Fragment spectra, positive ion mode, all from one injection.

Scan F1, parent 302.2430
strong (>30%): 72.0810 [C4H10N+] 86.0965 [C5H12N+] 116.1069 [C6H14NO+] 133.1335 [C6H17N2O+] 302.2433 [C15H32N3O3+ (precursor)]
medium (5-30%): 98.0963 [C6H12N+] 142.1226 [C8H16NO+] 170.1174 [C9H16NO2+] 239.0224 257.0330
What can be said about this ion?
Ion C15H32N3O3+, likely [M+H]+ of C15H31N3O3; structure open. Likely class: Carboxylic acids and derivatives. Estimated probability 0.86. Eluted at 1.2 min.

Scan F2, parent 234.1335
strong (>30%): 90.0550 [C3H8NO2+] 198.1125 [C10H16NO3+]
medium (5-30%): 72.0447 [C3H6NO+] 74.0603 [C3H8NO+] 81.0701 [C6H9+] 109.0650 [C7H9O+] 116.0342 [C4H6NO3+] 138.0913 [C8H12NO+] 216.1231 [C10H18NO4+] 234.1344 [C10H20NO5+ (precursor)]
Best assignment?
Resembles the [M+H]+ spectrum of pantothenic acid (CC(C)(CO)C(O)C(=O)NCCC(=O)O, m/z 220.1179); the precursor differs by +CH2. So [M+H]+ of C10H19NO5. The link is tentative. Eluted at 1.2 min.

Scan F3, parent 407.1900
strong (>30%): 70.0654 [C4H8N+] 120.0808 [C8H10N+] 260.1235 [C10H18N3O5+]
medium (5-30%): 85.0285 [C4H5O2+] 155.0816 [C7H11N2O2+] 217.1338 [C13H17N2O+] 242.1134 [C10H16N3O4+] 261.1232 [C14H17N2O3+] 264.0177 407.1861
Identity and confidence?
Ion C19H27N4O6+, likely [M+H]+ of C19H26N4O6; structure open. Likely class: Polypeptides. Estimated probability 0.99. Eluted at 1.3 min.
Candidates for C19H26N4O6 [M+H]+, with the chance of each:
  18% NC(Cc1ccccc1)C(=O)N1CCCC1C(=O)NCC(=O)NC(CO)C(=O)O (in silico)
  82% none of these

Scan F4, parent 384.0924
strong (>30%): 162.0549 [C9H8NO2+]
medium (5-30%): 70.0654 [C4H8N+] 85.0285 [C4H5O2+] 113.0596 [C6H9O2+] 141.0183 [C6H5O4+] 190.0498 [C10H8NO3+] 208.0606 [C10H10NO4+] 285.1057
weak (<5%): 131.0343 163.0584
What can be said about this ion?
Ion C16H18NO10+, likely [M+H]+ of C16H17NO10; structure open. Likely class: Organooxygen compounds. Estimated probability 0.98. Eluted at 1.2 min.

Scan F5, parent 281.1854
strong (>30%): 86.0965 [C5H12N+] 137.0596 [C8H9O2+] 281.1855 [C15H25N2O3+ (precursor)]
medium (5-30%): 69.0701 [C5H9+] 103.1228 [C5H15N2+] 120.0807 [C8H10N+] 179.0700 [C10H11O3+] 264.1591 [C15H22NO3+]
What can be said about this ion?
Ion C15H25N2O3+, likely [M+H]+ of C15H24N2O3; structure open. Likely class: Phenols. Estimated probability 0.97. Eluted at 1.3 min.
Candidates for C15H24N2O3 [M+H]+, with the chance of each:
  21% COc1cc(CCC(=O)NCCCCCN)ccc1O (in silico)
  79% none of these

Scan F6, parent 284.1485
strong (>30%): 225.0758 [C11H13O5+]
medium (5-30%): 110.0714 181.0496 [C9H9O4+] 226.0788 238.1909 284.1489 [C14H22NO5+ (precursor)]
What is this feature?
Ion C14H22NO5+, likely [M]+ of C14H22NO5; structure open. Estimated probability 0.94. Eluted at 1.3 min.
Candidates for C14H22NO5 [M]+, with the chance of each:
  21% COc1cc(C(=O)OCC[N+](C)(C)C)cc(OC)c1O (in silico)
  79% none of these

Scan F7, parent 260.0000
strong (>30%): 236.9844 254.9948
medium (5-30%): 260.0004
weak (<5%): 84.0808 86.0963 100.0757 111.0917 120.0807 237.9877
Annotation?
Unassigned. Eluted at 1.2 min.

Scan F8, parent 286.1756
strong (>30%): 70.0654 [C4H8N+] 127.0866 [C6H11N2O+]
medium (5-30%): 86.0965 [C5H12N+] 155.0815 [C7H11N2O2+] 226.0783 229.1545 [C11H21N2O3+] 244.9916 286.1755 [C13H24N3O4+ (precursor)]
Best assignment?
Ion C13H24N3O4+, likely [M+H]+ of C13H23N3O4; structure open. Estimated probability 0.98. Eluted at 1.2 min.
Candidates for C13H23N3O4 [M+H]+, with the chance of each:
  16% Gly-Pro-Ile, CCC(C)C(NC(=O)C1CCCN1C(=O)CN)C(=O)O
  10% Gly-Pro-Leu, CC(C)CC(NC(=O)C1CCCN1C(=O)CN)C(=O)O
  74% none of these

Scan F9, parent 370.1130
strong (>30%): 162.0549 [C9H8NO2+] 190.0498 [C10H8NO3+] 208.0603 [C10H10NO4+]
medium (5-30%): 85.0285 [C4H5O2+]
weak (<5%): 97.0283 [C5H5O2+] 163.0579 164.0709 [C9H10NO2+] 204.0660 [C11H10NO3+]
What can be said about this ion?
Ion formula C16H20NO9+; adduct and structure open. Likely class: Indoles and derivatives. Estimated probability 1.00. Eluted at 1.3 min.

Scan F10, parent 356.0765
strong (>30%): 310.0705 [C17H12NO5+]
medium (5-30%): 70.0654 84.0809 86.0966 252.0652 [C15H10NO3+] 264.0659 [C16H10NO3+] 268.0606 [C15H10NO4+] 282.0761 [C16H12NO4+] 296.0547 [C16H10NO5+] 297.0627
What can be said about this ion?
Ion formula probably C18H14NO7+. This ion alone may not settle the call. Estimated probability 0.60. Eluted at 1.3 min.

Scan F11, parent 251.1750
strong (>30%): 86.0964 [C5H12N+] 251.1750 [C14H23N2O2+ (precursor)]
medium (5-30%): 69.0703 [C5H9+] 103.1228 [C5H15N2+] 121.0648 [C8H9O+] 149.0598 [C9H9O2+] 234.1492 [C14H20NO2+]
weak (<5%): 223.0451
Identity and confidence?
Ion C14H23N2O2+, likely [M+H]+ of C14H22N2O2; structure open. Estimated probability 0.96. Eluted at 1.2 min.
Candidates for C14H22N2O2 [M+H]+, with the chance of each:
  14% NCCCCCNC(=O)CCc1ccccc1O (in silico)
  7% NCCCCCNC(=O)CCc1ccc(O)cc1 (in silico)
  79% none of these

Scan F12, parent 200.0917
strong (>30%): 100.0393 [C4H6NO2+] 154.0862 [C8H12NO2+]
medium (5-30%): 55.0548 [C4H7+] 72.0810 [C4H10N+] 74.0966 113.9640 154.1222 155.9743 177.9562 200.0910 [C9H14NO4+ (precursor)]
Best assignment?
Ion formula C9H14NO4+; adduct and structure open. Likely class: Carboxylic acids and derivatives. Estimated probability 1.00. Eluted at 1.2 min.
Candidates, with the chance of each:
  41% 2-(3-carboxypropanoylamino)-3-methylbutanoic acid, CC(C)C(NC(=O)CCC(=O)O)C(=O)O as [M+H-H2O]+
  3% 2-(2,5-dihydroxypyrrol-1-yl)-3-methylbutanoic acid, CC(C)C(C(=O)O)n1c(O)ccc1O as [M+H]+
  56% none of these

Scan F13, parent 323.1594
strong (>30%): 144.0807 [C10H10N+]
medium (5-30%): 145.0839 156.0809 [C11H10N+] 174.0759 [C7H12NO4+] 185.1072 [C12H13N2+] 276.1226 [C15H18NO4+] 288.1219 [C16H18NO4+] 305.1492 [C16H21N2O4+] 323.1604 [C16H23N2O5+ (precursor)]
weak (<5%): 60.0560
Annotation?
Ion C16H23N2O5+, likely [M+H]+ of C16H22N2O5; structure open. Estimated probability 0.97. Eluted at 1.2 min.
Candidates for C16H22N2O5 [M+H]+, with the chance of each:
  7% OCC1OC(O)C(NCCc2c[nH]c3ccccc23)C(O)C1O (in silico)
  6% NCCc1cn(C2OC(CO)C(O)C(O)C2O)c2ccccc12
  3% OCC1OC(NCCc2c[nH]c3ccccc23)C(O)C(O)C1O (in silico)
  84% none of these

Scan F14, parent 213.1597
strong (>30%): 195.1490 [C11H19N2O+] 213.1595 [C11H21N2O2+ (precursor)]
medium (5-30%): 70.0654 [C4H8N+] 72.0809 [C4H10N+] 151.1227 [C9H15N2+] 165.1387 [C10H17N2+] 167.0338
weak (<5%): 116.0703 [C5H10NO2+] 171.0912 177.0906
Best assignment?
Ion formula C11H21N2O2+; adduct and structure open. Estimated probability 0.94. Eluted at 1.3 min.

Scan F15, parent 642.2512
strong (>30%): 70.0654 [C4H8N+] 110.0712 [C5H8N3+] 156.0768 [C6H10N3O2+] 235.1189 [C11H15N4O2+] 253.1293 [C11H17N4O3+]
weak (<5%): 136.0757 166.0611 [C7H8N3O2+] 207.1233 247.1068 [C13H15N2O3+] 642.2520 [C29H36N7O10+ (precursor)]
Best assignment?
Ion formula C29H36N7O10+; adduct and structure open. Likely class: Polypeptides. Estimated probability 0.98. Eluted at 1.3 min.

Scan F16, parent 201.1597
strong (>30%): 86.0965 [C5H12N+] 128.1069 [C7H14NO+] 142.1227 [C8H16NO+] 145.1335 [C7H17N2O+] 201.1596 [C10H21N2O2+ (precursor)]
medium (5-30%): 72.0810 [C4H10N+] 155.9745 159.1493 [C8H19N2O+] 177.9564
weak (<5%): 72.0446 [C3H6NO+]
Annotation?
C10H20N2O2, [M+H]+, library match (level 2). SMILES CCC(=O)NCCCCCNC(C)=O A positional isomer or stereoisomer could give the same spectrum. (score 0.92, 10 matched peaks). Eluted at 1.3 min.

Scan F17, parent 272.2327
strong (>30%): 100.0757 [C5H10NO+] 142.1226 [C8H16NO+] 272.2329 [C14H30N3O2+ (precursor)]
medium (5-30%): 70.0654 [C4H8N+] 84.0813 [C5H10N+] 175.1187 215.8006
weak (<5%): 174.0873 230.7467 247.0218
What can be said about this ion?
Ion formula C14H30N3O2+; adduct and structure open. Estimated probability 0.97. Eluted at 1.3 min.

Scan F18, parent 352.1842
strong (>30%): 120.0806 [C8H10N+] 162.0550 [C9H8NO2+] 195.0739 [C7H12N2NaO3+] 308.1572 [C13H23N3NaO4+] 352.1843 [C15H27N3NaO5+ (precursor)]
medium (5-30%): 70.0653 [C4H8N+] 116.0705 [C5H10NO2+] 190.0493 [C10H8NO3+] 239.0994 [C9H16N2NaO4+] 309.1611
Identity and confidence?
Ion C15H27N3NaO5+, likely [M+Na]+ of C15H27N3O5; structure open. Estimated probability 0.96. Eluted at 1.1 min.

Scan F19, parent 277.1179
strong (>30%): 120.0807 [C8H10N+] 186.0909 [C12H12NO+] 188.0695 231.1126 [C13H15N2O2+] 277.1171 [C14H17N2O4+ (precursor)]
medium (5-30%): 136.0757 [C8H10NO+] 146.0598 [C9H8NO+] 236.9847 253.9868 271.9967
Best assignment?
Ion formula C14H17N2O4+; adduct and structure open. Likely class: Carboxylic acids and derivatives. Estimated probability 1.00. Eluted at 1.2 min.

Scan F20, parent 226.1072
strong (>30%): 180.1017 [C10H14NO2+] 226.1073 [C11H16NO4+ (precursor)]
medium (5-30%): 86.0965 [C5H12N+] 134.0962 [C9H12N+] 147.0917 161.1077
weak (<5%): 84.0809 107.0854 [C8H11+] 126.0552 [C6H8NO2+] 208.0972
What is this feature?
Ion C11H16NO4+, likely [M+H]+ of C11H15NO4; structure open. Likely class: Carboxylic acids and derivatives. Estimated probability 0.93. Eluted at 1.3 min.

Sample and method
Sample origin: Homo sapiens
Acquired on: Q Exactive
Preparation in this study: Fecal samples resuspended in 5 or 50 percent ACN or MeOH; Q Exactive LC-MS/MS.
Extract: 5% methanol
Material: feces
Dataset: Fecal characterization test dataset
